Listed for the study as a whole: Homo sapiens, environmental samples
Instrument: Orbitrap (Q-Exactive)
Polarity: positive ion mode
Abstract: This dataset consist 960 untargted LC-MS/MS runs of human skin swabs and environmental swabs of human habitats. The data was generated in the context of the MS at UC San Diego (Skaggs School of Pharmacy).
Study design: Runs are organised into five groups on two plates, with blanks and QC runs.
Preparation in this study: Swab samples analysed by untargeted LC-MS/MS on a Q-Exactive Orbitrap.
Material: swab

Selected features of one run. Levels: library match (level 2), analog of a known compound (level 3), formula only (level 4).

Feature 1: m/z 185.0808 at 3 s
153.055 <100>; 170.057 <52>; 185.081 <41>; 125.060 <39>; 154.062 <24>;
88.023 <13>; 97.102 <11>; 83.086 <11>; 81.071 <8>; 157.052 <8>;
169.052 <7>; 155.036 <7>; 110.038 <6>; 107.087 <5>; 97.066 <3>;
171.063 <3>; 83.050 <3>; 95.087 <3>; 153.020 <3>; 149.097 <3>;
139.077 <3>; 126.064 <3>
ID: C9H13O4+; most likely C9H12O4 as [M+H]+. No structure assigned. (p = 0.99).
Peaks: 185.081 = C9H13O4+ (precursor); 170.057 = C8H10O4+•; 154.062 = C8H10O3+•; 153.055 = C8H9O3+; 125.060 = C7H9O2+; 107.087 = C8H11+; 97.102 = C7H13+; 83.086 = C6H11+

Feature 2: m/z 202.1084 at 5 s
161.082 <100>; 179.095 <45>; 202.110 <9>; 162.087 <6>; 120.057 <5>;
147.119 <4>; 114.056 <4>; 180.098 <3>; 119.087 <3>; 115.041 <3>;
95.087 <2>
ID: Composition C10H12N5+; not identified further. (p = 0.99).
Peaks: 202.110 = C10H12N5+ (precursor); 161.082 = C8H9N4+

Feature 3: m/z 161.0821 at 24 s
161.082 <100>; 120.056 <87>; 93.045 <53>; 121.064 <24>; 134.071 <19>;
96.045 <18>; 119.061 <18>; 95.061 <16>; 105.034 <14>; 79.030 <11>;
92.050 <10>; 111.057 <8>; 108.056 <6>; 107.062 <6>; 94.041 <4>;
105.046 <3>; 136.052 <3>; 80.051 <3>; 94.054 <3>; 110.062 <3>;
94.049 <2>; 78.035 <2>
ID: Composition C8H9N4+; not identified further. (p = 1.00).
Peaks: 161.082 = C8H9N4+ (precursor); 134.071 = C7H8N3+; 121.064 = C6H7N3+•; 120.056 = C6H6N3+; 119.061 = C7H7N2+; 108.056 = C5H6N3+; 95.061 = C5H7N2+; 94.041 = C4H4N3+; 93.045 = C5H5N2+; 92.050 = C6H6N+; 79.030 = C4H3N2+

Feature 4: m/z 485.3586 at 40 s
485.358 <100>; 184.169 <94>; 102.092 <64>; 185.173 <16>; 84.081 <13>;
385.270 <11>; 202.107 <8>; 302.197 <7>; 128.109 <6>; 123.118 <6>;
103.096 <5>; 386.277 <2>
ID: C26H49N2O6+; most likely C26H48N2O6 as [M+H]+. No structure assigned. (p = 0.96).
Ranked candidates for C26H48N2O6 [M+H]+: CC1(C)CC(OC(=O)CCC(=O)OC2CC(C)(C)N(CCO)C(C)(C)C2)CC(C)(C)N1CCO: 0.49; CCON1C(C)(C)CC(OC(=O)CCC(=O)OC2CC(C)(C)N(OCC)C(C)(C)C2)CC1(C)C: 0.05; something else: 0.46
Peaks: 485.358 = C26H49N2O6+ (precursor); 385.270 = C20H37N2O5+; 302.197 = C15H28NO5+; 202.107 = C9H16NO4+; 184.169 = C11H22NO+; 102.092 = C5H12NO+; 84.081 = C5H10N+

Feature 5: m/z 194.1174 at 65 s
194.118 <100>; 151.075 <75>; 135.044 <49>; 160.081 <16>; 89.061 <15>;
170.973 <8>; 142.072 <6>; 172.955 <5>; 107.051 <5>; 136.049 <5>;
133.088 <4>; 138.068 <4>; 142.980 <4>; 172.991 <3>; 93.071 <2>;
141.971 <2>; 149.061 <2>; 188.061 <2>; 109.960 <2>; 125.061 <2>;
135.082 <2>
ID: Composition C11H16NO2+; not identified further. (p = 0.99).
Peaks: 194.118 = C11H16NO2+ (precursor); 151.075 = C9H11O2+; 135.044 = C8H7O2+

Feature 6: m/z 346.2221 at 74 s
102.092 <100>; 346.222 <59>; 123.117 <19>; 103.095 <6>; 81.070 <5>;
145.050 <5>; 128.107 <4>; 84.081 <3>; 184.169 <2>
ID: C17H32NO6+; most likely C17H31NO6 as [M+H]+. No structure assigned. (p = 0.99).
Ranked candidates for C17H31NO6 [M+H]+: CC1(C)CC(OC(=O)CCC(=O)OCCO)CC(C)(C)N1CCO (in silico): 0.16; CC1(C)CC(OCCOC(=O)CCC(=O)O)CC(C)(C)N1CCO (in silico): 0.05; something else: 0.79
Peaks: 346.222 = C17H32NO6+ (precursor); 145.050 = C6H9O4+; 128.107 = C7H14NO+; 102.092 = C5H12NO+; 81.070 = C6H9+

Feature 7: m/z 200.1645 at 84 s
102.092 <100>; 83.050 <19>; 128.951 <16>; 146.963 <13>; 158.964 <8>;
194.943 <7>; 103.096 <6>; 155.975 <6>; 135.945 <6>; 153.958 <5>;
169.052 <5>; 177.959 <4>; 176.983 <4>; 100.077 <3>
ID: Composition C11H22NO2+; not identified further. (p = 0.93).
Peaks: 83.050 = C5H7O+

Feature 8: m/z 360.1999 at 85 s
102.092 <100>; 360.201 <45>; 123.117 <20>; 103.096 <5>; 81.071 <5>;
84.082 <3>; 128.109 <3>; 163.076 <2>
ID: C17H30NO7+; most likely C17H29NO7 as [M+H]+. No structure assigned. (p = 0.92).
Ranked candidates for C17H29NO7 [M+H]+: CC1(C)CC(OC(=O)CC(CC(=O)O)C(=O)O)CC(C)(C)N1CCO (in silico): 0.13; something else: 0.87
Peaks: 360.201 = C17H30NO7+ (precursor); 102.092 = C5H12NO+

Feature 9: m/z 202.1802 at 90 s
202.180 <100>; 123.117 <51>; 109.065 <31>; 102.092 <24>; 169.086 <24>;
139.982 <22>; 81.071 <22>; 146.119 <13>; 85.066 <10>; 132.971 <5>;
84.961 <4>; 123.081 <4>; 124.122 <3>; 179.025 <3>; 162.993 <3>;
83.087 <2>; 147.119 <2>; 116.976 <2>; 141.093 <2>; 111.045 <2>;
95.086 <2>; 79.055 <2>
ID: Composition C11H24NO2+; not identified further. (p = 1.00).
Peaks: 202.180 = C11H24NO2+ (precursor); 109.065 = C7H9O+; 95.086 = C7H11+; 83.087 = C6H11+; 81.071 = C6H9+; 79.055 = C6H7+

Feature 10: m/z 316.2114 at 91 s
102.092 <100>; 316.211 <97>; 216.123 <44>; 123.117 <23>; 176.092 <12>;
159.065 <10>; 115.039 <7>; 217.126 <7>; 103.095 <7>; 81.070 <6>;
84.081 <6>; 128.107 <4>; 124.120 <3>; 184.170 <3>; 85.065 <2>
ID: C16H30NO5+; most likely C16H29NO5 as [M+H]+. No structure assigned. (p = 1.00).
Ranked candidates for C16H29NO5 [M+H]+: COC(=O)CCC(=O)OCCN1C(C)(C)CC(O)CC1(C)C: 0.54; C=C(CC(=O)OC)OOCCN1C(C)(C)CC(O)CC1(C)C: 0.07; COC(=O)CCC(=O)OCCN1C(C)(C)CCC(O)C1(C)C: 0.05; something else: 0.34
Peaks: 316.211 = C16H30NO5+ (precursor); 216.123 = C10H18NO4+; 176.092 = C7H14NO4+; 159.065 = C7H11O4+; 128.107 = C7H14NO+; 115.039 = C5H7O3+; 102.092 = C5H12NO+; 84.081 = C5H10N+; 81.070 = C6H9+

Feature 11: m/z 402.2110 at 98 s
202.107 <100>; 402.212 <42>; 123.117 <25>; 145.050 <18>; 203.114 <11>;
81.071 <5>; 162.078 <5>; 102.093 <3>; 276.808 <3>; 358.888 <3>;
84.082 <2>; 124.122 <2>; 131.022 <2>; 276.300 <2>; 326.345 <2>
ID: C19H32NO8+; most likely C19H31NO8 as [M+H]+. No structure assigned. (p = 0.98).
Ranked candidates for C19H31NO8 [M+H]+: CC1(C)CC(OC(=O)CCC(=O)O)CC(C)(C)N1CCOC(=O)CCC(=O)O (in silico): 0.22; something else: 0.78
Peaks: 402.212 = C19H32NO8+ (precursor); 202.107 = C9H16NO4+; 145.050 = C6H9O4+; 81.071 = C6H9+

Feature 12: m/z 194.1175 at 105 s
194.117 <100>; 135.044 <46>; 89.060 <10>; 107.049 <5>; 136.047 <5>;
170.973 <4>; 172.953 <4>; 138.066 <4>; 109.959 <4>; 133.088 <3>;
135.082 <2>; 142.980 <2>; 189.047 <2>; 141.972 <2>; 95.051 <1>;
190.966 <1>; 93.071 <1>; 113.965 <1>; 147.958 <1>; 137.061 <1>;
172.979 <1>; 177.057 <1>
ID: Composition C11H16NO2+; not identified further. (p = 0.99).
Peaks: 194.117 = C11H16NO2+ (precursor); 135.044 = C8H7O2+; 107.049 = C7H7O+

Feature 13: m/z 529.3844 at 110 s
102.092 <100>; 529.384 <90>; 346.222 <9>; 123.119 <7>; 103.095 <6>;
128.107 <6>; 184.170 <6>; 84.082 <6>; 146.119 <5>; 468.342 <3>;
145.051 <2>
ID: C28H53N2O7+; most likely C28H52N2O7 as [M+H]+. No structure assigned. (p = 0.92).
Peaks: 529.384 = C28H53N2O7+ (precursor); 346.222 = C17H32NO6+; 184.170 = C11H22NO+; 128.107 = C7H14NO+; 102.092 = C5H12NO+

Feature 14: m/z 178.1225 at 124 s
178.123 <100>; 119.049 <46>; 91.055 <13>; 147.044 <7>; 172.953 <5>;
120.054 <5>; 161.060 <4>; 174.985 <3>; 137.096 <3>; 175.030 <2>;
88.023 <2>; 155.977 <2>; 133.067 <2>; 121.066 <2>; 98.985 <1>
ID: Composition C11H16NO+; not identified further. (p = 1.00).
Peaks: 178.123 = C11H16NO+ (precursor); 137.096 = C9H13O+; 121.066 = C8H9O+; 119.049 = C8H7O+; 91.055 = C7H7+

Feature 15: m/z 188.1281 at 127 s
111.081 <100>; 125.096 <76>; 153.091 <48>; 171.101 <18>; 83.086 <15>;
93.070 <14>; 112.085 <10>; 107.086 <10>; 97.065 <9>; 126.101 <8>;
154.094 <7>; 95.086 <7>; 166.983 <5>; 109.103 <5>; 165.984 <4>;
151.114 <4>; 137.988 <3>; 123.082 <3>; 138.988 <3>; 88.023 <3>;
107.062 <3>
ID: C9H18NO3+; most likely C9H14O3 as [M+NH4]+. No structure assigned. (p = 0.92).
Ranked candidates for C9H14O3 [M+NH4]+: 5-acetyl-4,4,5-trimethyloxolan-2-one, CC(=O)C1(C)OC(=O)CC1(C)C: 0.06; 7-acetyl-7-methyloxepan-2-one, CC(=O)C1(C)CCCCC(=O)O1: 0.04; something else: 0.90
Peaks: 171.101 = C9H15O3+; 153.091 = C9H13O2+; 125.096 = C8H13O+; 111.081 = C7H11O+; 107.086 = C8H11+; 97.065 = C6H9O+; 95.086 = C7H11+; 93.070 = C7H9+; 83.086 = C6H11+

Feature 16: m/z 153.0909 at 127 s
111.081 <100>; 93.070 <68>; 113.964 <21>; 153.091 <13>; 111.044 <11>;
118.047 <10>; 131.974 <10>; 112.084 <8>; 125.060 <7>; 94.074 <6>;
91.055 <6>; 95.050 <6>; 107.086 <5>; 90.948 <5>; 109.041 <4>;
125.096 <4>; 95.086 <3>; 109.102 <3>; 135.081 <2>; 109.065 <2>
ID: Composition C9H13O2+; not identified further. (p = 1.00).
Peaks: 153.091 = C9H13O2+ (precursor); 125.060 = C7H9O2+; 111.081 = C7H11O+; 111.044 = C6H7O2+; 107.086 = C8H11+; 95.050 = C6H7O+; 93.070 = C7H9+; 91.055 = C7H7+

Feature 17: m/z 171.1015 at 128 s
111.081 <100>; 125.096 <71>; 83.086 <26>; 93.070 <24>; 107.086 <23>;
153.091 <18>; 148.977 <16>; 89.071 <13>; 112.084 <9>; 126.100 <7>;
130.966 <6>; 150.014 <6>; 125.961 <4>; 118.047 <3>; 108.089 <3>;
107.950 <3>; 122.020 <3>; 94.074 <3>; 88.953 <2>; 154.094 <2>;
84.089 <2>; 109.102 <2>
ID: C9H15O3+; most likely C9H14O3 as [M+H]+. No structure assigned. (p = 0.93).
Peaks: 153.091 = C9H13O2+; 125.096 = C8H13O+; 111.081 = C7H11O+; 107.086 = C8H11+; 93.070 = C7H9+; 83.086 = C6H11+

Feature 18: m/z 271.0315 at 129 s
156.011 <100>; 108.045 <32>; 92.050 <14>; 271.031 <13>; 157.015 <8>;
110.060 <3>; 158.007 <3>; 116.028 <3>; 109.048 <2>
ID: C9H10N4O2S2, seen as [M+H]+. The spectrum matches sulfamethizole, Cc1nnc(NS(=O)(=O)c2ccc(N)cc2)s1 (MSI level 2).
Peaks: 271.031 = C9H11N4O2S2+ (precursor); 156.011 = C6H6NO2S+ from *S(=O)(=O)c1ccc(N)cc1; 116.028 = C3H6N3S+; 108.045 = C6H6NO+; 92.050 = C6H6N+ from *c1ccc(N)cc1

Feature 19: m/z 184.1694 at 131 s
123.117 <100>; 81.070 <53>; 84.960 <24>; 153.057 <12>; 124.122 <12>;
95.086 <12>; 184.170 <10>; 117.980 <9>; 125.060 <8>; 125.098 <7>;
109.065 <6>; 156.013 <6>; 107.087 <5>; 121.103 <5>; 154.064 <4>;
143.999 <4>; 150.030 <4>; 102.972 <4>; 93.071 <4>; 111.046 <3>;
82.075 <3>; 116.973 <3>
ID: Composition C11H22NO+; not identified further. (p = 0.98).
Peaks: 184.170 = C11H22NO+ (precursor); 95.086 = C7H11+; 81.070 = C6H9+

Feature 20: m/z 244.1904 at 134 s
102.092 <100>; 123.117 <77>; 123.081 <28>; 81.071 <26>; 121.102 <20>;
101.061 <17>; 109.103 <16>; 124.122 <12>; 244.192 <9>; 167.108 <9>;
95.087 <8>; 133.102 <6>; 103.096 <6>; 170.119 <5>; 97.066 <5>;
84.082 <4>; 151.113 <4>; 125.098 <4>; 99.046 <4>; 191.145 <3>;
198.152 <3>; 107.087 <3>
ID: Composition C13H26NO3+; not identified further. (p = 0.97).
Peaks: 244.192 = C13H26NO3+ (precursor); 167.108 = C10H15O2+; 133.102 = C10H13+; 123.081 = C8H11O+; 121.102 = C9H13+; 102.092 = C5H12NO+; 97.066 = C6H9O+; 95.087 = C7H11+; 84.082 = C5H10N+; 81.071 = C6H9+

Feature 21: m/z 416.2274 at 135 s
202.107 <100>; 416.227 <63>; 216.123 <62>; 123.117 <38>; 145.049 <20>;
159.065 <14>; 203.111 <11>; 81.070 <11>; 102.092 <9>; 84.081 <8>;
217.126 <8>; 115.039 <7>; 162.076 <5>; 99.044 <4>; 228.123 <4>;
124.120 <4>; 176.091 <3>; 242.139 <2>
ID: C20H34NO8+; most likely C20H33NO8 as [M+H]+. No structure assigned. (p = 0.95).
Peaks: 416.227 = C20H34NO8+ (precursor); 228.123 = C11H18NO4+; 216.123 = C10H18NO4+; 202.107 = C9H16NO4+; 162.076 = C6H12NO4+; 159.065 = C7H11O4+; 145.049 = C6H9O4+; 115.039 = C5H7O3+; 102.092 = C5H12NO+; 99.044 = C5H7O2+; 84.081 = C5H10N+; 81.070 = C6H9+

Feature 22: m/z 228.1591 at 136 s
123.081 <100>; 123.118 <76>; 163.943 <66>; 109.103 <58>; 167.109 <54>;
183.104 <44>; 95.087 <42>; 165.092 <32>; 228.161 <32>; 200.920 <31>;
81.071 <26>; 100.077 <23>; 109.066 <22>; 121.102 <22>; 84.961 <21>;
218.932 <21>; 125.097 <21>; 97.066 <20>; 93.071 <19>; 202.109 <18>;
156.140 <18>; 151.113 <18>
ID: Composition C12H22NO3+; not identified further. (p = 0.94).
Peaks: 228.161 = C12H22NO3+ (precursor); 165.092 = C10H13O2+; 151.113 = C10H15O+; 125.097 = C8H13O+; 123.081 = C8H11O+; 121.102 = C9H13+; 109.066 = C7H9O+; 97.066 = C6H9O+; 95.087 = C7H11+; 93.071 = C7H9+; 81.071 = C6H9+

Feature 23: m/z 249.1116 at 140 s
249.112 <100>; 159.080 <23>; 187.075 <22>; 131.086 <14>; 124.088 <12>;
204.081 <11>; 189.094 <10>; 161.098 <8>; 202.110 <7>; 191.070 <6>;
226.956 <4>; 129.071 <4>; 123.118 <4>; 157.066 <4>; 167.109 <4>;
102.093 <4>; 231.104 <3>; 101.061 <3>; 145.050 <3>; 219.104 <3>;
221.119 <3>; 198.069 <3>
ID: Composition C14H17O4+; not identified further. (p = 0.99).
Peaks: 249.112 = C14H17O4+ (precursor); 198.069 = C13H10O2+•; 187.075 = C12H11O2+; 159.080 = C11H11O+; 157.066 = C11H9O+; 145.050 = C6H9O4+; 131.086 = C10H11+; 129.071 = C10H9+; 101.061 = C5H9O2+

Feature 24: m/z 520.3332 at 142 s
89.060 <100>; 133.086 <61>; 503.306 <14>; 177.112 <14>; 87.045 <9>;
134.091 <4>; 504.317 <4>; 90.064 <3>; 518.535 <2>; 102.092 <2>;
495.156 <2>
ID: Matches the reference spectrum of undecaethylene glycol. Formula C22H46O12, ion [M+NH4]+, structure OCCOCCOCCOCCOCCOCCOCCOCCOCCOCCOCCO.
Peaks: 503.306 = C22H47O12+; 177.112 = C8H17O4+ from *CCOCCOCCOCCO; 133.086 = C6H13O3+ from *CCOCCOCCO; 89.060 = C4H9O2+ from *CCOCCO; 87.045 = C4H7O2+

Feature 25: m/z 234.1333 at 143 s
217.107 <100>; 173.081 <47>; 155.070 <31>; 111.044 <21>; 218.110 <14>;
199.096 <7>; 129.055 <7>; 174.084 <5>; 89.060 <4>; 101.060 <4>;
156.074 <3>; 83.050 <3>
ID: Composition C10H20NO5+; not identified further. (p = 1.00).
Peaks: 217.107 = C10H17O5+; 199.096 = C10H15O4+; 173.081 = C8H13O4+; 155.070 = C8H11O3+; 129.055 = C6H9O3+; 111.044 = C6H7O2+; 89.060 = C4H9O2+
